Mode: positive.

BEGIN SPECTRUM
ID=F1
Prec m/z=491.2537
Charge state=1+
86.095/0.22 C5H12N+
104.052/0.19 C4H10NS+
132.102/0.19 C6H14NO2+
136.076/0.17 C8H10NO+
155.118/0.14
158.100/0.41 C8H16NS+
197.129/0.43 C10H17N2O2+
201.124/0.32
203.121/1.00 C9H19N2OS+
204.125/0.13
215.140/0.35
229.119/0.16
231.117/0.25 C18H15+
243.135/0.68
END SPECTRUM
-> C21H39N4O7S+; most likely C21H38N4O7S as [M+H]+. No structure assigned. Eluted at 242 s.

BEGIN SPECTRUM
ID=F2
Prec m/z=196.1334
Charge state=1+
91.055/0.05 C7H7+
109.065/0.04 C7H9O+
109.099/0.05
124.076/0.04 C7H10NO+
125.083/0.19
126.091/0.07 C7H12NO+
136.112/0.26 C9H14N+
150.091/0.15 C9H12NO+
152.107/0.07 C9H14NO+
154.122/0.24 C9H16NO+
166.086/0.12 C9H12NO2+
167.094/0.33 C9H13NO2+•
178.123/0.04 C11H16NO+
196.133/1.00 C11H18NO2+ (precursor)
END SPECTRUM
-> Ion formula C11H18NO2+; adduct and structure open. Eluted at 260 s.

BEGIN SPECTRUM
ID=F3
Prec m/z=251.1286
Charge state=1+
105.069/0.07 C8H9+
119.086/0.09 C9H11+
135.080/0.10 C9H11O+
147.081/0.33 C10H11O+
148.088/0.12 C10H12O+•
149.096/1.00 C10H13O+
150.101/0.06
151.040/0.31
151.075/0.39 C9H11O2+
163.112/0.10 C11H15O+
175.077/0.10
191.107/0.16 C12H15O2+
193.087/0.42
194.091/0.09
END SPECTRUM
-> Ion formula C14H19O4+; adduct and structure open. Eluted at 267 s.
Chance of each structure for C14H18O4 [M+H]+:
0.10 C=C(C)C1C(=C)C(OC(C)=O)C=CC1OC(C)=O
0.04 [2-(acetyloxymethyl)-4,5-dimethylphenyl]methyl acetate, CC(=O)OCc1cc(C)c(C)cc1COC(C)=O
0.86 none of these

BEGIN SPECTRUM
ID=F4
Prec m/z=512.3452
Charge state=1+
86.095/0.23
102.056/0.09 C4H8NO2+
110.071/0.08 C5H8N3+
120.079/0.07
136.073/0.07
143.117/0.33 C7H15N2O+
155.082/0.06 C7H11N2O2+
183.151/0.07
188.067/0.06
201.123/0.07 C9H17N2O3+
215.138/0.06 C10H19N2O3+
229.155/1.00 C11H21N2O3+
230.157/0.16
284.198/0.06
END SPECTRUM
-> C25H46N5O6+; most likely C25H45N5O6 as [M+H]+. No structure assigned. Eluted at 269 s.

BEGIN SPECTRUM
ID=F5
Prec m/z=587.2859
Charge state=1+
229.154/0.03
263.138/0.01
307.116/0.11 C16H19O6+
308.118/0.01
343.166/1.00 C19H23N2O4+
344.169/0.23
345.172/0.03
464.218/0.08 C26H30N3O5+
465.223/0.08
466.231/0.03
467.237/0.01
587.285/0.10 C33H39N4O6+ (precursor)
END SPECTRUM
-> C33H39N4O6+; most likely C33H38N4O6 as [M+H]+. No structure assigned. Eluted at 277 s.
Chance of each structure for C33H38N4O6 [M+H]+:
0.13 C=CC1=C(C)C(Cc2[nH]c(C=C3N=C(CC4NC(=O)C(C)=C4C=C)C(C)=C3CCC(=O)O)c(CCC(=O)O)c2C)NC1=O (in silico)
0.87 none of these

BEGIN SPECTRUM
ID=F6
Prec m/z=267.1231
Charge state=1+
107.085/0.09 C8H11+
121.065/0.13 C8H9O+
147.043/0.14 C9H7O2+
149.095/0.27 C10H13O+
151.039/0.18 C8H7O3+
153.054/0.11 C8H9O3+
161.096/0.11 C11H13O+
165.055/1.00 C9H9O3+
166.057/0.10
175.111/0.10 C12H15O+
189.090/0.25 C12H13O2+
203.107/0.38 C13H15O2+
207.102/0.19
221.119/0.09
END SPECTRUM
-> Ion formula C14H19O5+; adduct and structure open. Eluted at 278 s.

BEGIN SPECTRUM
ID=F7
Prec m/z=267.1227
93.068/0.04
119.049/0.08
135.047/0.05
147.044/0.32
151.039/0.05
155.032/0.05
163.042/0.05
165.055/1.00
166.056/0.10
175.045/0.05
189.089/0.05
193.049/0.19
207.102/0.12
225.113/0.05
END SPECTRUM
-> No annotation. Eluted at 304 s.

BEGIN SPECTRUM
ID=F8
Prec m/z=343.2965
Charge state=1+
93.068/0.02
95.086/0.05 C7H11+
105.070/0.03
119.085/0.02
121.101/0.18 C9H13+
123.078/0.02
133.102/0.04
135.118/0.03
145.100/0.04 C11H13+
147.117/0.03
183.174/0.08 C12H23O+
207.140/0.04
240.232/1.00 C15H30NO+
241.236/0.11
END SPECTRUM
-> Ion formula C19H39N2O3+; adduct and structure open. Eluted at 325 s.

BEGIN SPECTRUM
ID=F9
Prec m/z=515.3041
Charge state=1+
109.101/0.08 C8H13+
159.117/0.10 C12H15+
161.133/0.13
199.149/0.08
213.165/0.08
241.197/0.11 C15H29S+
253.197/0.08 C16H29S+
255.210/0.14 C19H27+
381.317/0.39 C24H45OS+
382.320/0.16
399.327/1.00 C24H47O2S+
400.330/0.36
417.337/0.76 C27H45O3+
418.339/0.24
END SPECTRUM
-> Ion formula C27H47O7S+; adduct and structure open. Eluted at 345 s.

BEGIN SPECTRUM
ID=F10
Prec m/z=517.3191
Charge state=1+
135.116/0.06 C10H15+
147.117/0.06 C11H15+
149.133/0.06 C11H17+
161.133/0.07 C12H17+
175.149/0.06
189.164/0.07 C14H21+
201.164/0.10 C15H21+
203.180/0.09
215.180/0.17
229.195/0.05
243.210/0.07 C18H27+
257.227/0.07
401.342/1.00 C24H49O2S+
402.345/0.32
END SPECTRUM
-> C27H49O7S+; most likely C27H48O7S as [M+H]+. No structure assigned. Likely class: Steroids and steroid derivatives. Eluted at 364 s.
Chance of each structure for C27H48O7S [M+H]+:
0.07 CC(CO)CCCC(C)C1CCC2C3C(O)CC4C(O)C(OS(=O)(=O)O)CCC4(C)C3CCC12C
0.07 CC(CCCC(CO)COS(=O)(=O)O)C1CCC2C3C(O)CC4CC(O)CCC4(C)C3CCC12C (in silico)
0.05 CC(CCCC(C)C1CCC2C3C(O)CC4C(O)C(O)CCC4(C)C3CCC12C)COS(=O)(=O)O
0.81 none of these

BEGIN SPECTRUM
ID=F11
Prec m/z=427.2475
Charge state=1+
98.983/0.49 H4O4P+
155.010/1.00 C3H8O5P+
156.015/0.05
173.021/0.21 C3H10O6P+
252.269/0.06
END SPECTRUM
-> C19H40O8P+; most likely C19H39O8P as [M+H]+. No structure assigned. Likely class: Glycerophospholipids. Eluted at 384 s.

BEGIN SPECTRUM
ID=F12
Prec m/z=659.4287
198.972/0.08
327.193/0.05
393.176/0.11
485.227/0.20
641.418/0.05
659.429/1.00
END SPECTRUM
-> Unassigned. Eluted at 408 s.

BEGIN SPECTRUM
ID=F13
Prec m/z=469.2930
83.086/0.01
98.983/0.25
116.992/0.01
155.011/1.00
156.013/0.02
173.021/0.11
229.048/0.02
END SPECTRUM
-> Unknown. Eluted at 513 s.

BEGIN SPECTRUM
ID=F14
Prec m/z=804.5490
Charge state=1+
86.097/0.07 C5H12N+
146.982/0.43 C2H5NaO4P+
184.074/1.00
313.274/0.05
599.502/0.10 C39H67O4+
619.471/0.09 C41H63O4+
621.486/0.66 C41H65O4+
622.490/0.36 C35H70NNaO4P+
623.493/0.07
743.460/0.04
745.476/0.49 C41H71NaO8P+
746.483/0.22 C41H72NaO8P+•
747.482/0.07
804.549/0.50 C44H80NNaO8P+ (precursor)
END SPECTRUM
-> Ion formula C44H80NNaO8P+; adduct and structure open. Eluted at 519 s.

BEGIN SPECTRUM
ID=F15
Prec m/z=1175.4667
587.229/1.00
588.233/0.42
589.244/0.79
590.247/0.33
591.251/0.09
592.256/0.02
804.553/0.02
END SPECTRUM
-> No confident match or formula. Eluted at 522 s.

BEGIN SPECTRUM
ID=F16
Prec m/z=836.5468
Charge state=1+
93.069/0.03
109.100/0.02
119.086/0.04
131.085/0.04 C10H11+
184.074/0.29
185.079/0.03
201.161/0.03
267.269/0.05
341.308/0.09
398.271/0.05
651.535/1.00 C43H71O4+
652.537/0.47
653.544/0.15
654.550/0.04
END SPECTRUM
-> Level 3: PS 40:6 | C46H78NO10P | [M+H]+. Eluted at 554 s.

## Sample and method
Sample origin: Kyphosus hawaiiensis
MS platform: maXis
Preparation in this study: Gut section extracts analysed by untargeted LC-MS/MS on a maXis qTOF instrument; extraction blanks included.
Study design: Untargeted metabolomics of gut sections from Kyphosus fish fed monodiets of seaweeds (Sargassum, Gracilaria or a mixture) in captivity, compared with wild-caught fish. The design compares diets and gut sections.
Sample: setting: farmed; material: gut (foregut or midgut); treatment: mixed Sargassum and Gracilaria diet
Title: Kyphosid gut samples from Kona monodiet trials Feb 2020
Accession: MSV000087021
